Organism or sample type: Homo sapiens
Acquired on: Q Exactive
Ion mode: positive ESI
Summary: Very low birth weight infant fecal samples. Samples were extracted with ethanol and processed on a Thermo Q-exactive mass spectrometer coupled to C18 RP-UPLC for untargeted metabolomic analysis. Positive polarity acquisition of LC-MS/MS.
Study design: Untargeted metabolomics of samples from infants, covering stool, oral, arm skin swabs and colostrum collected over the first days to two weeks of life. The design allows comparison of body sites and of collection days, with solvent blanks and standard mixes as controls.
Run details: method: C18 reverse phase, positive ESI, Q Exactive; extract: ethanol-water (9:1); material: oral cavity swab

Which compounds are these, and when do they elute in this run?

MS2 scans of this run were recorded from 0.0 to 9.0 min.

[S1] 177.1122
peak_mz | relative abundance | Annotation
58.0656 | 11.78 | 
97.0649 | 100.00 | C6H9O+
98.0681 | 7.19 | 
113.0597 | 12.93 | C6H9O2+
119.0492 | 24.87 | 
123.0805 | 10.08 | C8H11O+
125.0026 | 10.30 | 
128.9507 | 18.49 | 
135.9455 | 7.35 | 
141.0547 | 22.16 | 
141.0910 | 81.69 | C8H13O2+
142.0945 | 7.71 | 
146.9614 | 13.70 | 
159.0653 | 13.18 | 
Call: Likely formula C8H16O4 ([M+H]+, ion C8H17O4+). Confidence 0.96. RT = 42 s

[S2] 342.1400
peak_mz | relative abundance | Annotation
61.0288 | 11.63 | C2H5O2+
73.0286 | 12.45 | C3H5O2+
85.0285 | 62.55 | C4H5O2+
87.0442 | 8.29 | C4H7O2+
91.0391 | 30.52 | C3H7O3+
97.0284 | 36.52 | C5H5O2+
103.0391 | 17.99 | C4H7O3+
105.0335 | 50.29 | C7H5O+
115.0391 | 30.86 | C5H7O3+
127.0390 | 44.48 | C6H7O3+
145.0497 | 54.10 | C6H9O4+
163.0603 | 36.50 | C6H11O5+
163.0755 | 100.00 | C10H11O2+
175.0601 | 14.98 | C7H11O5+
Call: Likely formula C12H20O10 ([M+NH4]+, ion C12H24NO10+). Confidence 0.96. RT = 23 s

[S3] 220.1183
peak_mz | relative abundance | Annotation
85.0286 | 7.27 | C4H5O2+
87.0442 | 11.18 | C4H7O2+
90.9767 | 41.80 | 
101.0234 | 6.38 | C4H5O3+
121.0648 | 23.56 | C8H9O+
125.0595 | 17.03 | C7H9O2+
139.0753 | 22.19 | C8H11O2+
143.0703 | 25.54 | C7H11O3+
149.0597 | 15.84 | C9H9O2+
167.0703 | 40.21 | C9H11O3+
185.0808 | 100.00 | C9H13O4+
186.0842 | 12.01 | 
191.0593 | 7.54 | 
203.0912 | 14.78 | C9H15O5+
Call: Likely formula C9H14O5 ([M+NH4]+, ion C9H18NO5+). Confidence 0.98. RT = 47 s.
Chance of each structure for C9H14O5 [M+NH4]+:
3-hydroxy-4-(6-oxooxan-2-yl)butanoic acid, O=C(O)CC(O)CC1CCCC(=O)O1, p=0.04
4-oxononanedioic acid, O=C(O)CCCCC(=O)CCC(=O)O, p=0.04
O=C(O)CCC1CCC(CC(=O)O)O1 (in silico), p=0.03
something else, p=0.89

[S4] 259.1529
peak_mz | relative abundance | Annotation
95.0492 | 100.00 | C6H7O+
97.0649 | 90.97 | C6H9O+
99.0441 | 97.17 | C5H7O2+
101.0598 | 51.03 | C5H9O2+
111.0805 | 89.70 | C7H11O+
137.0962 | 53.66 | C9H13O+
139.0754 | 68.85 | C8H11O2+
165.0912 | 54.49 | C10H13O2+
179.1067 | 50.98 | C11H15O2+
205.1223 | 89.99 | C13H17O2+
207.1018 | 47.12 | C12H15O3+
223.1318 | 95.12 | C13H19O3+
225.1126 | 68.02 | C12H17O4+
243.1231 | 53.08 | C12H19O5+
Call: Ion formula C13H23O5+; adduct and structure open. Confidence 0.99. RT = 110 s

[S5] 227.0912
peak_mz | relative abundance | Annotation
109.0649 | 11.77 | C7H9O+
112.0394 | 11.24 | 
125.0598 | 26.88 | C7H9O2+
139.0754 | 19.42 | C8H11O2+
153.0548 | 12.32 | C8H9O3+
155.0704 | 11.07 | C8H11O3+
166.0626 | 19.97 | C9H10O3+•
167.0704 | 100.00 | C9H11O3+
168.0740 | 11.74 | 
178.0626 | 56.20 | C10H10O3+•
181.0858 | 19.15 | C10H13O3+
195.0653 | 21.35 | C10H11O4+
209.0811 | 48.49 | C11H13O4+
227.0912 | 44.60 | C11H15O5+ (precursor)
Call: Ion formula C11H15O5+; adduct and structure open. Confidence 1.00. RT = 101 s

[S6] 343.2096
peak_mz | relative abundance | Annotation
89.0599 | 2.84 | 
105.0335 | 10.91 | C7H5O+
163.0754 | 20.97 | C10H11O2+
164.0787 | 2.23 | 
183.0992 | 100.00 | C8H16NaO3+
184.1027 | 9.56 | 
Call: Ion formula C16H32NaO6+; adduct and structure open. Confidence 0.97. RT = 60 s

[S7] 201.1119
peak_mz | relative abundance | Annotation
71.0495 | 8.75 | C4H7O+
95.0856 | 12.09 | C7H11+
99.0441 | 100.00 | C5H7O2+
123.0805 | 16.61 | C8H11O+
125.0598 | 11.28 | C7H9O2+
127.0754 | 20.61 | C7H11O2+
128.9508 | 8.65 | 
137.0962 | 17.86 | C9H13O+
141.0910 | 15.14 | C8H13O2+
155.1067 | 28.27 | C9H15O2+
165.0912 | 31.47 | C10H13O2+
183.1017 | 62.06 | C10H15O3+
184.1052 | 7.23 | 
201.1102 | 9.70 | C10H17O4+ (precursor)
Call: Ion formula C10H17O4+; adduct and structure open. Confidence 1.00. RT = 89 s

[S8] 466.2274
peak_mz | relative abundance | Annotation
107.0492 | 8.07 | C7H7O+
135.0804 | 8.18 | C9H11O+
139.0392 | 6.94 | C7H7O3+
163.0755 | 36.82 | C10H11O2+
167.0704 | 66.65 | C9H11O3+
168.0739 | 6.01 | 
195.1016 | 35.16 | C11H15O3+
209.0782 | 6.75 | 
211.0964 | 9.01 | C11H15O4+
213.1123 | 100.00 | C11H17O4+
214.1158 | 10.24 | 
281.1350 | 17.07 | 
287.1486 | 45.61 | C14H23O6+
288.1520 | 6.27 | 
Call: Likely formula C20H32O11 ([M+NH4]+, ion C20H36NO11+). Confidence 0.99. RT = 111 s.
Chance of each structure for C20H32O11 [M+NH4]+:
COc1cc(CCCO)cc(OC)c1OC(CO)COC1OC(CO)C(O)C(O)C1O (in silico), p=0.14
COc1cc(OC(CO)COC2OC(CO)C(O)C(O)C2O)c(OC)cc1CCCO, p=0.06
something else, p=0.80

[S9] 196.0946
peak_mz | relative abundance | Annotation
73.0288 | 21.42 | C3H5O2+
89.0598 | 100.00 | C4H9O2+
93.0700 | 13.84 | C7H9+
95.0493 | 18.23 | C6H7O+
109.0650 | 22.94 | C7H9O+
133.0859 | 24.21 | C6H13O3+
137.0601 | 28.98 | C8H9O2+
146.0023 | 16.09 | 
149.9617 | 13.04 | 
151.0393 | 22.66 | 
151.0757 | 16.94 | 
179.0698 | 18.60 | 
179.1195 | 21.64 | 
196.0945 | 31.76 | C8H15NNaO3+ (precursor)
Call: Ion formula C8H15NNaO3+; adduct and structure open. This ion alone may not settle the call. Confidence 0.96. RT = 59 s

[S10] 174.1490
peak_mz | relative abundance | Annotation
61.0401 | 80.18 | 
71.0495 | 81.84 | C4H7O+
74.0603 | 61.33 | 
87.0442 | 50.54 | C4H7O2+
97.0648 | 40.43 | C6H9O+
99.0441 | 48.83 | 
100.0757 | 33.91 | 
114.0915 | 17.58 | 
115.0754 | 22.38 | C6H11O2+
127.0756 | 16.92 | 
150.0144 | 29.00 | 
155.1067 | 19.76 | 
157.0496 | 20.56 | 
174.1490 | 100.00 | C9H20NO2+ (precursor)
Call: Ion formula C9H20NO2+; adduct and structure open. Confidence 1.00. RT = 38 s

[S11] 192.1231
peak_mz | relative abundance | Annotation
56.9653 | 10.66 | 
85.0398 | 15.60 | 
86.0602 | 34.77 | 
87.0441 | 28.15 | C4H7O2+
97.0649 | 27.81 | C6H9O+
111.0805 | 27.10 | C7H11O+
115.0753 | 22.80 | C6H11O2+
129.0547 | 26.83 | C6H9O3+
139.0754 | 100.00 | C8H11O2+
140.0787 | 9.76 | 
157.0861 | 95.26 | C8H13O3+
158.0895 | 10.62 | 
173.0122 | 58.06 | 
175.0967 | 19.54 | C8H15O4+
Call: Ion formula C8H18NO4+; adduct and structure open. Confidence 1.00. RT = 29 s

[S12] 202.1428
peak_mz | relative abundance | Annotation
84.9599 | 39.09 | 
85.0285 | 31.79 | C4H5O2+
88.0394 | 82.91 | C3H6NO2+
95.0491 | 41.09 | C6H7O+
99.0441 | 51.07 | C5H7O2+
109.0650 | 40.82 | C7H9O+
125.0600 | 59.81 | C7H9O2+
137.0596 | 48.12 | 
139.0754 | 36.45 | C8H11O2+
141.0544 | 34.35 | 
144.1019 | 78.61 | C7H14NO2+
155.0703 | 61.47 | 
156.1385 | 100.00 | C9H18NO+
167.0703 | 38.53 | 
Call: Likely formula C10H19NO3 ([M+H]+, ion C10H20NO3+). Confidence 0.96. RT = 33 s.
Chance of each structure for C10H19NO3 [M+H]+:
CC(=O)CCNC(CC(C)C)C(=O)O (in silico), p=0.19
N-(5-Methyl-3-oxohexyl)alanine, CC(C)CC(=O)CCNC(C)C(=O)O, p=0.04
something else, p=0.77

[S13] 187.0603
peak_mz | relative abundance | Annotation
81.0701 | 5.86 | C6H9+
109.0285 | 6.66 | C6H5O2+
109.0649 | 16.81 | C7H9O+
111.0442 | 13.01 | C6H7O2+
123.0805 | 8.29 | 
127.0390 | 43.55 | C6H7O3+
127.0753 | 3.80 | 
141.0547 | 18.38 | C7H9O3+
151.0755 | 24.19 | 
155.0340 | 100.00 | C7H7O4+
156.0374 | 9.38 | 
169.0498 | 3.82 | 
169.0860 | 16.46 | 
187.0603 | 5.77 | C8H11O5+ (precursor)
Call: Likely formula C8H10O5 ([M+H]+, ion C8H11O5+). Confidence 0.95. RT = 96 s.
Chance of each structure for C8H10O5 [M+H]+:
5,6-dimethoxybenzene-1,2,4-triol, COc1c(O)cc(O)c(O)c1OC, p=0.08
3,6-dimethoxybenzene-1,2,4-triol, COc1cc(O)c(OC)c(O)c1O (in silico), p=0.07
2,4-dimethoxybenzene-1,3,5-triol, COc1c(O)cc(O)c(OC)c1O, p=0.04
4R-Talactone B, COC(=O)CC1=C(O)C(=O)OC1C, p=0.04
something else, p=0.77

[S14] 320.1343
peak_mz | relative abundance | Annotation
69.0338 | 4.28 | C4H5O+
85.0285 | 23.96 | C4H5O2+
97.0284 | 7.06 | C5H5O2+
109.0285 | 45.61 | C6H5O2+
127.0389 | 6.39 | C6H7O3+
141.0546 | 100.00 | C7H9O3+
142.0580 | 6.40 | 
145.0496 | 10.77 | C6H9O4+
157.0495 | 6.20 | C7H9O4+
161.0185 | 5.02 | 
173.0121 | 6.30 | 
188.0543 | 12.20 | C7H10NO5+
205.0455 | 5.10 | 
259.1151 | 4.55 | 
Call: Likely formula C13H18O8 ([M+NH4]+, ion C13H22NO8+). Confidence 0.98. RT = 30 s.
Chance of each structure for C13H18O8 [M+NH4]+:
Methoxybenzenediol + O-Hex, COc1cc(O)ccc1OC1OC(CO)C(O)C(O)C1O, p=0.26
COc1cc(O)cc(OC2OC(CO)C(O)C(O)C2O)c1, p=0.13
Tachioside, COc1cc(OC2OC(CO)C(O)C(O)C2O)ccc1O, p=0.12
COc1ccc(O)c(OC2OC(CO)C(O)C(O)C2O)c1, p=0.07
COc1c(O)cccc1OC1OC(CO)C(O)C(O)C1O, p=0.06
something else, p=0.36

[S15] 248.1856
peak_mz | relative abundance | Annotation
84.9598 | 31.52 | 
85.0651 | 12.78 | C5H9O+
89.0233 | 11.80 | C3H5O3+
124.0871 | 79.15 | 
136.0733 | 100.00 | 
153.0915 | 15.65 | C9H13O2+
161.0962 | 35.42 | 
167.0703 | 12.67 | 
167.1067 | 29.44 | C10H15O2+
192.9101 | 14.16 | 
195.1017 | 26.93 | 
202.1433 | 34.20 | C10H20NO3+
207.0635 | 14.84 | 
213.0755 | 34.59 | 
Call: Ion formula C12H26NO4+; adduct and structure open. Confidence 0.90. RT = 66 s

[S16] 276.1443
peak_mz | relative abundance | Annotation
74.0968 | 44.90 | C4H12N+
84.0809 | 93.95 | C5H10N+
84.9597 | 35.13 | 
85.0397 | 39.43 | 
87.0443 | 16.00 | C4H7O2+
99.0445 | 30.22 | C5H7O2+
111.0806 | 35.96 | C7H11O+
130.0862 | 50.05 | C6H12NO2+
139.0390 | 29.13 | C7H7O3+
195.1020 | 16.22 | C11H15O3+
223.0970 | 16.35 | C12H15O4+
230.1396 | 100.00 | C11H20NO4+
235.1697 | 41.60 | 
241.1068 | 42.38 | C12H17O5+
Call: Best ion formula, uncertain: C12H22NO6+. Confidence 0.57. RT = 89 s

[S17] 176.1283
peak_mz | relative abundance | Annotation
81.0701 | 12.21 | C6H9+
85.0286 | 3.73 | 
87.0442 | 4.81 | C4H7O2+
95.0856 | 14.36 | C7H11+
97.0649 | 16.61 | C6H9O+
106.9920 | 3.81 | 
123.0805 | 26.95 | C8H11O+
125.0026 | 9.65 | 
128.9509 | 10.64 | 
135.9454 | 4.33 | 
141.0911 | 100.00 | C8H13O2+
142.0945 | 8.76 | 
146.9613 | 7.40 | 
149.0123 | 4.91 | 
Call: Likely formula C8H14O3 ([M+NH4]+, ion C8H18NO3+). Confidence 0.94. RT = 83 s.
Chance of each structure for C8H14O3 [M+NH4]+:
5-ethyl-5-[(1R)-1-hydroxyethyl]oxolan-2-one, CCC1(C(C)O)CCC(=O)O1, p=0.05
4-ethyl-5-oxohexanoic acid, CCC(CCC(=O)O)C(C)=O, p=0.05
6-(1-hydroxyethyl)-5-methyloxan-2-one, CC(O)C1OC(=O)CCC1C, p=0.04
something else, p=0.86

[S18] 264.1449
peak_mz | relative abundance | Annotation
86.0964 | 27.49 | C5H12N+
87.0442 | 20.36 | C4H7O2+
99.0442 | 16.50 | C5H7O2+
104.0528 | 13.40 | 
122.0710 | 18.99 | 
131.0578 | 14.73 | 
141.0915 | 8.27 | C8H13O2+
182.1175 | 13.39 | C10H16NO2+
200.1281 | 100.00 | C10H18NO3+
205.0583 | 17.42 | 
218.1388 | 27.83 | C10H20NO4+
228.1228 | 36.50 | C11H18NO4+
246.1336 | 90.67 | C11H20NO5+
247.1364 | 15.05 | 
Call: Likely formula C11H21NO6 ([M+H]+, ion C11H22NO6+). Confidence 0.93. RT = 27 s.
Chance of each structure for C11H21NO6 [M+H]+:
CC(C)CC(NCC(=O)C(O)C(O)CO)C(=O)O, p=0.19
CC(C)CC(NCC1(O)OCC(O)C1O)C(=O)O (in silico), p=0.06
something else, p=0.75

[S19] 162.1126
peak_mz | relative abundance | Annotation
60.0448 | 0.86 | 
60.0812 | 18.53 | C3H10N+
61.0288 | 1.95 | C2H5O2+
69.0338 | 1.17 | C4H5O+
70.0654 | 2.17 | C4H8N+
73.0287 | 1.09 | C3H5O2+
85.0285 | 7.84 | C4H5O2+
91.0390 | 0.89 | 
97.0285 | 0.87 | 
102.0914 | 5.82 | C5H12NO+
103.0390 | 24.16 | C4H7O3+
104.0423 | 1.05 | 
105.0335 | 1.64 | 
162.1125 | 100.00 | C7H16NO3+ (precursor)
Call: Ion formula C7H16NO3+; adduct and structure open. Confidence 1.00. RT = 17 s

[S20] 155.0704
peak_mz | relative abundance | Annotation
67.0546 | 97.41 | C5H7+
72.9375 | 29.71 | 
81.0701 | 83.20 | C6H9+
95.0492 | 100.00 | C6H7O+
95.0856 | 23.78 | 
97.0649 | 33.86 | C6H9O+
99.0442 | 23.78 | C5H7O2+
109.0649 | 65.04 | C7H9O+
111.0442 | 75.05 | C6H7O2+
113.9638 | 62.01 | 
127.0754 | 33.23 | C7H11O2+
131.9743 | 25.51 | 
137.0598 | 43.29 | C8H9O2+
155.0704 | 43.43 | C8H11O3+ (precursor)
Call: Ion formula C8H11O3+; adduct and structure open. Confidence 1.00. RT = 79 s

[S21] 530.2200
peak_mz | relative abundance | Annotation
86.9991 | 2.30 | 
137.0597 | 90.33 | C8H9O2+
138.0628 | 5.34 | 
142.8356 | 3.09 | 
167.0705 | 100.00 | C9H11O3+
168.0736 | 12.81 | 
223.7767 | 2.98 | 
303.1218 | 10.86 | C17H19O5+
315.1219 | 4.08 | 
333.1325 | 3.90 | 
Call: Likely formula C24H32O12 ([M+NH4]+, ion C24H36NO12+). Confidence 0.99. RT = 76 s

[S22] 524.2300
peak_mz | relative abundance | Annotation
85.0286 | 4.48 | C4H5O2+
107.0491 | 4.41 | C7H7O+
115.0389 | 3.33 | 
163.0756 | 6.85 | C10H11O2+
167.0704 | 5.10 | C9H11O3+
195.1017 | 100.00 | C11H15O3+
196.1053 | 10.99 | 
251.1254 | 11.16 | 
267.1205 | 7.75 | 
281.1355 | 3.43 | 
283.1524 | 3.43 | 
Call: Likely formula C22H34O13 ([M+NH4]+, ion C22H38NO13+). Confidence 0.96. RT = 104 s

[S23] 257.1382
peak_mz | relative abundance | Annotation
57.0340 | 7.92 | C3H5O+
75.0443 | 4.35 | C3H7O2+
105.0699 | 14.70 | C8H9+
133.0648 | 66.02 | C9H9O+
134.0681 | 6.84 | 
137.0598 | 100.00 | C8H9O2+
138.0630 | 8.48 | 
163.0755 | 6.56 | C10H11O2+
165.0911 | 38.53 | C10H13O2+
166.0947 | 4.25 | 
175.0754 | 4.40 | C11H11O2+
181.0859 | 4.61 | C10H13O3+
183.1015 | 7.31 | C10H15O3+
223.0967 | 3.54 | 
Call: Ion formula C13H21O5+; adduct and structure open. Confidence 1.00. RT = 103 s

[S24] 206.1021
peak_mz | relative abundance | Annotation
71.0494 | 15.59 | C4H7O+
81.0701 | 23.39 | C6H9+
99.0441 | 12.62 | C5H7O2+
120.0809 | 28.44 | 
125.0598 | 78.27 | C7H9O2+
128.1070 | 17.99 | 
137.0460 | 29.61 | 
142.1225 | 14.62 | 
143.0703 | 19.21 | C7H11O3+
153.0546 | 15.71 | C8H9O3+
171.0652 | 100.00 | C8H11O4+
188.1278 | 12.11 | 
189.0433 | 16.03 | 
189.0761 | 13.16 | C8H13O5+
Call: Ion formula C8H16NO5+; adduct and structure open. Confidence 1.00. RT = 32 s
